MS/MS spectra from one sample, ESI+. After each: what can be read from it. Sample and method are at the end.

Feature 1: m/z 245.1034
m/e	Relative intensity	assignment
70.0648	100	C4H8N+
98.0599	30	C5H8NO+
120.0806	94	C8H10N+
125.0707	3
147.1714	4
154.0735	18	C7H10N2O2+•
172.1125	5
173.0586	13
217.1327	4
230.0800	4
Identity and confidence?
Precursor ion composition C12H13N4O2+; no structure assigned. tR 5.7 min.

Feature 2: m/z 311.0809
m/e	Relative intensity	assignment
92.0493	37	C6H6N+
108.0442	62	C6H6NO+
110.0599	11	C6H8NO+
154.0610	6	C6H8N3O2+
155.0688	6
156.0112	63	C6H6NO2S+
156.0765	100	C6H10N3O2+
218.0230	9	C6H8N3O4S+
245.1033	12	C12H13N4O2+
311.0807	19	C12H15N4O4S+ (precursor)
What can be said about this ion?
C12H14N4O4S, seen as [M+H]+. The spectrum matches Sulfadimethoxine, COc1cc(NS(=O)(=O)c2ccc(N)cc2)nc(OC)n1 (MSI level 2). Could also be Sulfadoxine (COc1ncnc(NS(=O)(=O)c2ccc(N)cc2)c1OC). Class: Benzene and substituted derivatives. tR 5.8 min.

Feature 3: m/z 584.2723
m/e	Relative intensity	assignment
120.0806	100	C8H10N+
164.0705	16	C9H10NO2+
177.1019	7	C10H13N2O+
192.0655	17	C10H10NO3+
221.0927	10
249.0874	67	C12H13N2O4+
279.1712	18
306.1094	55
395.6730	7
578.6055	6
Best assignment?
Likely formula C29H37N5O8 ([M+H]+, ion C29H38N5O8+). Class: Polypeptides. (p = 0.99). tR 5.8 min.
Ranked candidates for C29H37N5O8 [M+H]+: CC(C)CC(NC(=O)C(Cc1ccccc1)NC(=O)CNC(=O)CNC(=O)C(Cc1ccc(O)cc1)NC=O)C(=O)O (in silico) 10% | none of these 90%

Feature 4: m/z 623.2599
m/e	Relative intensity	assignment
190.0861	4
195.0648	100	C10H11O4+
229.0970	13	C13H13N2O2+
298.2996	4
379.1641	9	C22H23N2O4+
411.1916	22	C23H27N2O5+
427.1879	9
623.2626	20	C33H39N2O10+ (precursor)
Identity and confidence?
Likely formula C33H38N2O10 ([M+H]+, ion C33H39N2O10+). (p = 0.97). tR 6.1 min.

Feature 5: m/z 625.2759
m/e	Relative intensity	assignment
188.0705	7	C11H10NO2+
190.0871	22
192.1022	11	C11H14NO2+
195.0664	84
231.1150	17
321.1607	7
349.1558	10
381.1846	50
413.2108	100
625.2812	45	C33H41N2O10+ (precursor)
Which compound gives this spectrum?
Likely formula C33H40N2O10 ([M+H]+, ion C33H41N2O10+). (p = 0.98). tR 6.5 min.
Ranked candidates for C33H40N2O10 [M+H]+: COC(=O)C1C2CC3N(CCC34C(=O)Nc3cc(OC)ccc34)CC2CC(OC(=O)c2cc(OC)c(OC)c(OC)c2)C1OC (in silico) 13% | COC(=O)C1C2CC3C4=Nc5cc(OC)c(O)cc5C4CCN3CC2CC(OC(=O)c2cc(OC)c(OC)c(OC)c2)C1OC (in silico) 3% | none of these 84%

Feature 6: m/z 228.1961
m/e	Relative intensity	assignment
55.0541	53	C4H7+
67.0540	50	C5H7+
69.0696	14	C5H9+
79.0541	11	C6H7+
81.0696	54	C6H9+
83.0852	24	C6H11+
86.0962	11	C5H12N+
95.0853	100	C7H11+
97.1009	12	C7H13+
109.1010	32	C8H13+
What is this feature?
Ion formula C13H26NO2+; adduct and structure open. (p = 1.00). tR 7.9 min.
Ranked candidates for C13H25NO2 [M+H]+: 13-aminotridec-8-enoic acid, NCCCCC=CCCCCCCC(=O)O 23% | 12-oxotridecanamide, CC(=O)CCCCCCCCCCC(N)=O 17% | none of these 60%

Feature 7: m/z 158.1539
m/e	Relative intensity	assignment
57.0696	100	C4H9+
74.9372	5
75.9351	3
78.9967	6
97.0073	9
102.0910	98	C5H12NO+
106.9916	3
158.1538	65	C9H20NO+ (precursor)
Identity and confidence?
Likely formula C9H19NO ([M+H]+, ion C9H20NO+). (p = 0.95). tR 7.9 min.

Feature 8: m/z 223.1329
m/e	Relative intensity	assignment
57.0697	100	C4H9+
68.9968	11	C3HO2+
69.0696	9	C5H9+
81.0696	26	C6H9+
97.0645	13	C6H9O+
107.0854	6	C8H11+
149.0595	10	C9H9O2+
159.1167	6	C12H15+
177.1273	13	C12H17O+
223.1331	17	C13H19O3+ (precursor)
Best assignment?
Ion formula C13H19O3+; adduct and structure open. (p = 1.00). tR 7.9 min.

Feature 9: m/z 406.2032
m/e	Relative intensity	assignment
94.0648	9	C6H8N+
119.0602	12	C7H7N2+
140.1562	3
195.0918	16	C13H11N2+
212.1179	100	C13H14N3+
220.0867	3
406.2015	6	C26H24N5+ (precursor)
Annotation?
Ion formula C26H24N5+; adduct and structure open. Class: Benzene and substituted derivatives. (p = 0.98). tR 8.1 min.

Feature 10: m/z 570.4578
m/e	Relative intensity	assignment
89.0594	100	C4H9O2+
109.1120	6
133.0857	58
157.0089	6
177.1129	13
178.0388	7
221.0954	5
371.2274	47	C16H35O9+
What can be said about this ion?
Likely formula C29H60O9 ([M+NH4]+, ion C29H64NO9+). Class: Organooxygen compounds. (p = 0.94). tR 8.7 min.
Ranked candidates for C29H60O9 [M+NH4]+: CCCCCCCCCCCC(C)OCCOCCOCCOCCOCCOCCOCCOCCO 26% | CCCCCCCCCCCCCOCCOCCOCCOCCOCCOCCOCCOCCO 14% | CCCCCCCCCCC(CC)OCCOCCOCCOCCOCCOCCOCCOCCO (in silico) 4% | CCCCCCC(CCCCCC)OCCOCCOCCOCCOCCOCCOCCOCCO (in silico) 3% | none of these 53%

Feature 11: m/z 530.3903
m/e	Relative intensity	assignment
87.0438	9	C4H7O2+
89.0594	100	C4H9O2+
117.0905	5	C6H13O2+
133.0857	41
143.1428	7	C9H19O+
177.1124	11	C8H17O4+
187.1695	6	C11H23O2+
352.6534	5
Best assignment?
Likely formula C25H52O10 ([M+NH4]+, ion C25H56NO10+). Class: Glycerolipids. (p = 0.98). tR 8.9 min.
Ranked candidates for C25H52O10 [M+NH4]+: CCCCCCCCOCC(O)COCCOCCOCCOCCOCCOCCOCCO (in silico) 6% | CCCCC(CC)COCC(O)COCCOCCOCCOCCOCCOCCOCCO (in silico) 4% | none of these 90%

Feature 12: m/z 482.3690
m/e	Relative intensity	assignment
89.0593	100	C4H9O2+
95.0850	8	C7H11+
109.1016	6	C8H13+
133.0857	55
165.1632	10	C12H21+
177.1121	8	C8H17O4+
183.1742	39	C12H23O+
195.1218	7	C8H19O5+
239.1490	9	C10H23O6+
283.1752	60	C12H27O7+
Which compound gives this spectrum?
Likely formula C24H48O8 ([M+NH4]+, ion C24H52NO8+). (p = 0.98). tR 9.1 min.

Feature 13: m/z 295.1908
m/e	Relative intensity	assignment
57.0334	16	C3H5O+
57.0697	65	C4H9+
83.0852	19	C6H11+
85.0282	100	C4H5O2+
101.0231	63	C4H5O3+
133.1012	17
139.1118	27	C9H15O+
175.1119	38	C12H15O+
193.1224	21	C12H17O2+
221.1175	41	C13H17O3+
Identity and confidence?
Likely formula C17H26O4 ([M+H]+, ion C17H27O4+). (p = 0.87). tR 9.2 min.

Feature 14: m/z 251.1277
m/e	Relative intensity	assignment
57.0697	100	C4H9+
68.9968	11	C3HO2+
69.0696	11	C5H9+
81.0696	29	C6H9+
97.0645	18	C6H9O+
149.0596	10	C9H9O2+
159.1164	7	C12H15+
177.1274	21	C12H17O+
195.0652	7	C10H11O4+
251.1286	6	C14H19O4+ (precursor)
Identity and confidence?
Likely formula C14H18O4 ([M+H]+, ion C14H19O4+). (p = 0.99). tR 9.3 min.
Ranked candidates for C14H18O4 [M+H]+: 3,6-ditert-butylfuro[3,2-b]furan-2,5-dione, CC(C)(C)C1=C2OC(=O)C(C(C)(C)C)=C2OC1=O 10% | 1,4-ditert-butylfuro[3,4-c]furan-3,6-dione, CC(C)(C)C1=C2C(=O)OC(C(C)(C)C)=C2C(=O)O1 7% | C=CC1(C)COC(=O)C12OC(C(C)CC)=CC2=O 6% | none of these 77%

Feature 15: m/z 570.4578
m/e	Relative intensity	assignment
87.0441	4
89.0594	100	C4H9O2+
133.0858	61
177.1123	12	C8H17O4+
183.1741	13	C12H23O+
221.1385	5	C10H21O5+
283.1764	4
327.2029	4
371.2276	39	C16H35O9+
371.2799	3
Which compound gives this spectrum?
Likely formula C29H60O9 ([M+NH4]+, ion C29H64NO9+). Class: Organooxygen compounds. (p = 0.95). tR 9.3 min.
Ranked candidates for C29H60O9 [M+NH4]+: CCCCCCCCCCCC(C)OCCOCCOCCOCCOCCOCCOCCOCCO 26% | CCCCCCCCCCCCCOCCOCCOCCOCCOCCOCCOCCOCCO 14% | CCCCCCCCCCC(CC)OCCOCCOCCOCCOCCOCCOCCOCCO (in silico) 4% | CCCCCCC(CCCCCC)OCCOCCOCCOCCOCCOCCOCCOCCO (in silico) 3% | none of these 53%

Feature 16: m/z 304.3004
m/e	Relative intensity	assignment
58.0648	38	C3H8N+
91.0538	100	C7H7+
212.2371	29	C14H30N+
304.3000	32	C21H38N+ (precursor)
Which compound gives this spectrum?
[M]+ of C21H38N: Benzododecinium, CCCCCCCCCCCC[N+](C)(C)Cc1ccccc1, or an isomer much like it. Class: Benzene and substituted derivatives. (p = 0.97). tR 9.3 min.
Ranked candidates for C21H38N [M]+: Benzododecinium, CCCCCCCCCCCC[N+](C)(C)Cc1ccccc1 97% | none of these 3%

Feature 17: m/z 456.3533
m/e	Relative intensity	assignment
70.9519	4
71.0857	23	C5H11+
81.0702	4
89.0600	100	C4H9O2+
133.0866	44
177.1124	10	C8H17O4+
185.0366	5
327.2026	8
What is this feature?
Likely formula C22H46O8 ([M+NH4]+, ion C22H50NO8+). Class: Organooxygen compounds. (p = 0.98). tR 9.4 min.
Ranked candidates for C22H46O8 [M+NH4]+: CCCCCCCCOCCOCCOCCOCCOCCOCCOCCO 47% | CCCCC(CC)COCCOCCOCCOCCOCCOCCOCCO 9% | none of these 44%

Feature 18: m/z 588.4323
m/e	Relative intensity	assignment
87.0436	8	C4H7O2+
89.0593	100	C4H9O2+
117.0910	5	C6H13O2+
133.0858	49
177.1121	13	C8H17O4+
201.1852	5	C12H25O2+
245.2106	4
What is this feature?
Likely formula C28H58O11 ([M+NH4]+, ion C28H62NO11+). Class: Organooxygen compounds. (p = 0.96). tR 9.4 min.
Ranked candidates for C28H58O11 [M+NH4]+: CCCCCCCCOCCOCCOCCOCCOCCOCCOCCOCCOCCOCCO 35% | CCCCC(CC)COCCOCCOCCOCCOCCOCCOCCOCCOCCOCCO 7% | none of these 58%

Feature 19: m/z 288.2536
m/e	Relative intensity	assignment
57.0698	6	C4H9+
70.0650	18	C4H8N+
88.0755	71	C4H10NO+
106.0861	100	C4H12NO2+
227.2005	13	C14H27O2+
Annotation?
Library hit: Lauryl diethanolamide; C16H33NO3; [M+H]+; CCCCCCCCCCCC(=O)N(CCO)CCO. Branching and double-bond position are not determined by this spectrum. Compound class: Lipids and lipid-like molecules > Fatty Acyls. tR 9.4 min.

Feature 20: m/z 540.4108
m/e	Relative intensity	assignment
87.0440	4
89.0594	100	C4H9O2+
133.0858	65
149.0447	5	C5H9O5+
177.1121	14	C8H17O4+
197.1900	45	C13H25O+
239.1500	5
283.1759	6
301.0616	7
327.2021	51
Annotation?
Likely formula C27H54O9 ([M+NH4]+, ion C27H58NO9+). Class: Carboxylic acids and derivatives. (p = 0.94). tR 9.6 min.
Ranked candidates for C27H54O9 [M+NH4]+: CCCCCCCCCCCCCOCCOCCOCCOCCOCCOCCOCC(=O)O 27% | CCCCCCCCCCCCCOC(=O)COCCOCCOCCOCCOCCOCCO (in silico) 3% | none of these 70%

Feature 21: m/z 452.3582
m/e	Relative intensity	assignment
85.1009	11	C6H13+
89.0594	56	C4H9O2+
95.0852	6	C7H11+
109.1010	8	C8H13+
123.1166	6	C9H15+
133.0857	34
177.1127	8	C8H17O4+
179.1798	11	C13H23+
197.1898	100	C13H25O+
239.1491	51	C10H23O6+
Which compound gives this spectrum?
Likely formula C23H46O7 ([M+NH4]+, ion C23H50NO7+). (p = 0.94). tR 9.6 min.

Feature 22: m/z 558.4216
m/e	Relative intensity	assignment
87.0437	8	C4H7O2+
89.0594	100	C4H9O2+
133.0858	65
177.1123	14	C8H17O4+
209.1175	9	C12H17O3+
237.1122	16	C13H17O4+
293.1738	4
371.2268	3
415.2544	23
Which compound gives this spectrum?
Likely formula C27H56O10 ([M+NH4]+, ion C27H60NO10+). Class: Organooxygen compounds. (p = 0.98). tR 9.7 min.
Ranked candidates for C27H56O10 [M+NH4]+: CCCCCCCCCOCCOCCOCCOCCOCCOCCOCCOCCOCCO 15% | CCCCCCCC(C)OCCOCCOCCOCCOCCOCCOCCOCCOCCO (in silico) 6% | none of these 79%

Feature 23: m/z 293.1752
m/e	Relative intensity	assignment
57.0697	67	C4H9+
87.0073	12	C3H3O3+
135.0438	7	C8H7O2+
163.1116	24	C11H15O+
191.1072	6	C12H15O2+
203.1429	24	C14H19O+
219.1745	100	C15H23O+
219.1981	7
237.1123	17	C13H17O4+
293.1758	9	C17H25O4+ (precursor)
What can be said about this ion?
Likely formula C17H24O4 ([M+H]+, ion C17H25O4+). (p = 0.99). tR 9.7 min.
Ranked candidates for C17H24O4 [M+H]+: 3-(3,5-ditert-butyl-4-hydroxyphenyl)-2-oxopropanoic acid, CC(C)(C)c1cc(CC(=O)C(=O)O)cc(C(C)(C)C)c1O 48% | none of these 52%

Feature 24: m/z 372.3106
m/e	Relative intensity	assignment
70.0651	7	C4H8N+
73.0286	100	C3H5O2+
89.0600	12
116.0709	12	C5H10NO2+
252.1887	6
254.2862	15
300.2925	7
326.3079	23
372.3130	39	C21H42NO4+ (precursor)
What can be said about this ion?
Ion formula C21H42NO4+; adduct and structure open. (p = 0.98). tR 9.7 min.

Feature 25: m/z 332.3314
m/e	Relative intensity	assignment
91.0540	100	C7H7+
184.8889	5
228.8800	7
240.2691	32
332.3321	31	C23H42N+ (precursor)
What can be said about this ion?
[M]+ of C23H42N: Benzyl-dimethyl-tetradecylammonium, CCCCCCCCCCCCCC[N+](C)(C)Cc1ccccc1, or an isomer much like it. Class: Benzene and substituted derivatives. (p = 0.90). tR 9.8 min.
Ranked candidates for C23H42N [M]+: Benzyl-dimethyl-tetradecylammonium, CCCCCCCCCCCCCC[N+](C)(C)Cc1ccccc1 90% | none of these 10%

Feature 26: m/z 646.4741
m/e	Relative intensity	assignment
85.1009	10	C6H13+
87.0438	10	C4H7O2+
89.0594	100	C4H9O2+
117.0907	9	C6H13O2+
133.0858	52
171.1742	4
177.1123	11	C8H17O4+
215.2008	5	C13H27O2+
221.1388	3	C10H21O5+
503.3062	5
What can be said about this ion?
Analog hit: Polidocanol | CCCCCCCCCCCCOCCOCCOCCOCCOCCOCCOCCOCCOCCO | [M+NH4]+ | delta +46.0055 | +CH2O2. So [M+NH4]+ of C31H64O12. The formula is firmer than the structure. tR 9.8 min.

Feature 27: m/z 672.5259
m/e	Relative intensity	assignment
87.0439	5	C4H7O2+
89.0594	100	C4H9O2+
133.0857	64
177.1121	13	C8H17O4+
197.1902	7	C13H25O+
415.2538	4
459.2807	22
Annotation?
Likely formula C34H70O11 ([M+NH4]+, ion C34H74NO11+). Class: Organooxygen compounds. (p = 0.93). tR 9.9 min.
Ranked candidates for C34H70O11 [M+NH4]+: CCCCCCCCCCCCCCOCCOCCOCCOCCOCCOCCOCCOCCOCCOCCO 28% | CCCCCCCCCCCCC(C)OCCOCCOCCOCCOCCOCCOCCOCCOCCOCCO (in silico) 5% | none of these 67%

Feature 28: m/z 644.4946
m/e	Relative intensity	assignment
87.0437	7	C4H7O2+
89.0593	100	C4H9O2+
133.0857	64
177.1120	12	C8H17O4+
221.1395	3
239.1496	3
415.2513	4
459.2802	23	C20H43O11+
What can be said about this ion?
Likely formula C32H66O11 ([M+NH4]+, ion C32H70NO11+). Class: Organooxygen compounds. (p = 0.90). tR 9.9 min.
Ranked candidates for C32H66O11 [M+NH4]+: CCCCCCCCCCCCOCCOCCOCCOCCOCCOCCOCCOCCOCCOCCO 37% | CC(C)CC(C)CC(CC(C)C)OCCOCCOCCOCCOCCOCCOCCOCCOCCOCCO 6% | CCCCCCCCCCC(C)OCCOCCOCCOCCOCCOCCOCCOCCOCCOCCO (in silico) 4% | none of these 53%

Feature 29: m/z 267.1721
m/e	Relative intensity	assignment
57.0697	5	C4H9+
81.0443	5
98.9839	100	H4O4P+
122.0708	8
123.0788	32
124.0867	28
130.9182	5
137.9793	5
151.0970	12
195.8284	6
Which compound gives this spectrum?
Likely formula C12H27O4P ([M+H]+, ion C12H28O4P+). Class: Organic phosphoric acids and derivatives. (p = 0.96). tR 9.9 min.
Ranked candidates for C12H27O4P [M+H]+: Tributyl phosphate, CCCCOP(=O)(OCCCC)OCCCC 38% | Triisobutyl phosphate, CC(C)COP(=O)(OCC(C)C)OCC(C)C 8% | none of these 54%

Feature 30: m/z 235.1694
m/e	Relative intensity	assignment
57.0698	100	C4H9+
123.0439	4	C7H7O2+
179.1066	34	C11H15O2+
235.1693	42	C15H23O2+ (precursor)
What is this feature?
Ion formula C15H23O2+; adduct and structure open. (p = 1.00). tR 10.0 min.

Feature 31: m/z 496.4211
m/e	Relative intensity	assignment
89.0592	100
95.0853	3
109.1007	4
133.0855	54
177.1120	12
195.1226	5	C8H19O5+
197.1895	13	C13H25O+
239.1494	5	C10H23O6+
283.1752	62	C12H27O7+
Annotation?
Likely formula C26H54O7 ([M+NH4]+, ion C26H58NO7+). Class: Organooxygen compounds. (p = 0.92). tR 10.1 min.
Ranked candidates for C26H54O7 [M+NH4]+: 3,6,9,12,15,18-Hexaoxadotriacontan-1-ol, CCCCCCCCCCCCCCOCCOCCOCCOCCOCCOCCO 30% | CCCCCCCCCCCCC(C)OCCOCCOCCOCCOCCOCCO (in silico) 7% | none of these 63%

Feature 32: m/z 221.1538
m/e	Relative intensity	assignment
57.0697	12	C4H9+
79.0538	7	C6H7+
81.0696	100	C6H9+
95.0491	9	C6H7O+
107.0490	17	C7H7O+
119.0493	7	C8H7O+
133.0647	31	C9H9O+
151.0753	8	C9H11O2+
175.1118	7	C12H15O+
221.1543	16	C14H21O2+ (precursor)
Identity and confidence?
Likely formula C14H20O2 ([M+H]+, ion C14H21O2+). Class: Organooxygen compounds. (p = 1.00). tR 10.1 min.
Ranked candidates for C14H20O2 [M+H]+: 1-(2-ethoxyphenyl)-4-methylpentan-1-one, CCOc1ccccc1C(=O)CCC(C)C 21% | 1-(4-ethoxyphenyl)-4-methylpentan-1-one, CCOc1ccc(C(=O)CCC(C)C)cc1 6% | none of these 73%

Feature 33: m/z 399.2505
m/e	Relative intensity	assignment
83.0851	27	C6H11+
89.0594	3
98.9838	34	H4O4P+
101.0957	22	C6H13O+
124.9995	10	C2H6O4P+
143.0101	22	C2H8O5P+
199.0728	100	C6H16O5P+
243.0985	3	C8H20O6P+
299.1624	27
Best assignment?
Level 2: Tri(butoxyethyl)phosphate | C18H39O7P | [M+H]+ | CCCCOCCOP(=O)(OCCOCCCC)OCCOCCCC Stereochemistry is not determined. Class: Organic phosphoric acids and derivatives. tR 10.2 min.

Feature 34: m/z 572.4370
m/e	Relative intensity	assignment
85.1009	11	C6H13+
87.0438	7	C4H7O2+
89.0594	100	C4H9O2+
90.0628	16
107.0489	14	C7H7O+
133.0858	46
134.0894	13
177.0546	8	C10H9O3+
177.1121	10	C8H17O4+
407.1698	6
Annotation?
Likely formula C28H58O10 ([M+NH4]+, ion C28H62NO10+). Class: Organooxygen compounds. (p = 0.93). tR 10.2 min.
Ranked candidates for C28H58O10 [M+NH4]+: CCCCCCCCCCOCCOCCOCCOCCOCCOCCOCCOCCOCCO 13% | CCCCCCC(CCC)OCCOCCOCCOCCOCCOCCOCCOCCOCCO 5% | CCCCCCCCC(C)OCCOCCOCCOCCOCCOCCOCCOCCOCCO (in silico) 4% | none of these 78%

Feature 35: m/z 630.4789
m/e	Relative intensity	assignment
87.0438	7	C4H7O2+
89.0595	100	C4H9O2+
133.0858	62
177.1121	14	C8H17O4+
221.1383	3
415.2530	4
459.2791	25	C20H43O11+
Annotation?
Likely formula C31H64O11 ([M+NH4]+, ion C31H68NO11+). Class: Organooxygen compounds. (p = 0.99). tR 10.4 min.
Ranked candidates for C31H64O11 [M+NH4]+: CCCCCCCCCCCOCCOCCOCCOCCOCCOCCOCCOCCOCCOCCO 13% | CCCCCCCCCC(C)OCCOCCOCCOCCOCCOCCOCCOCCOCCOCCO (in silico) 3% | none of these 84%

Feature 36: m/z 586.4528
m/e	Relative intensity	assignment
87.0439	6	C4H7O2+
89.0595	100	C4H9O2+
133.0859	63
177.1123	14	C8H17O4+
221.1386	3
327.2020	3
371.2278	5	C16H35O9+
415.2541	30	C18H39O10+
Identity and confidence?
Likely formula C29H60O10 ([M+NH4]+, ion C29H64NO10+). Class: Organooxygen compounds. (p = 0.97). tR 10.4 min.
Ranked candidates for C29H60O10 [M+NH4]+: CCCCCCCCCCCOCCOCCOCCOCCOCCOCCOCCOCCOCCO 17% | CCCCCCCCCC(C)OCCOCCOCCOCCOCCOCCOCCOCCOCCO (in silico) 5% | none of these 78%

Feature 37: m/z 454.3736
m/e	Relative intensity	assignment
89.0592	100	C4H9O2+
133.0854	58
177.1119	12	C8H17O4+
195.1221	6	C8H19O5+
239.1488	10	C10H23O6+
283.1751	48	C12H27O7+
Which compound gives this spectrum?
Likely formula C23H48O7 ([M+NH4]+, ion C23H52NO7+). Class: Organooxygen compounds. (p = 0.98). tR 10.5 min.
Ranked candidates for C23H48O7 [M+NH4]+: CCCCCCCCCCCOCCOCCOCCOCCOCCOCCO 13% | CCCCCCCCCC(C)OCCOCCOCCOCCOCCOCCO (in silico) 11% | CCCCCCC(CCCC)OCCOCCOCCOCCOCCOCCO 3% | CCCCCCCCC(CC)OCCOCCOCCOCCOCCOCCO (in silico) 3% | none of these 70%

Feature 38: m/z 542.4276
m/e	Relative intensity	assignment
71.0852	7	C5H11+
85.1008	5	C6H13+
87.0438	5	C4H7O2+
89.0594	100	C4H9O2+
133.0858	58
177.1122	11	C8H17O4+
283.1756	4
327.2017	10	C14H31O8+
371.2278	16	C16H35O9+
542.4258	6	C27H60NO9+ (precursor)
What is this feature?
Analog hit: Polidocanol | CCCCCCCCCCCCOCCOCCOCCOCCOCCOCCOCCOCCOCCO | [M+NH4]+ | delta -58.0419 | -C3H6O. That gives C27H56O9 ([M+NH4]+). The scaffold is a hypothesis. tR 10.6 min.

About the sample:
Acquired on: Orbitrap ID-X
Run type: standard
Method: Orbitrap ID-X LC-MS/MS
Project: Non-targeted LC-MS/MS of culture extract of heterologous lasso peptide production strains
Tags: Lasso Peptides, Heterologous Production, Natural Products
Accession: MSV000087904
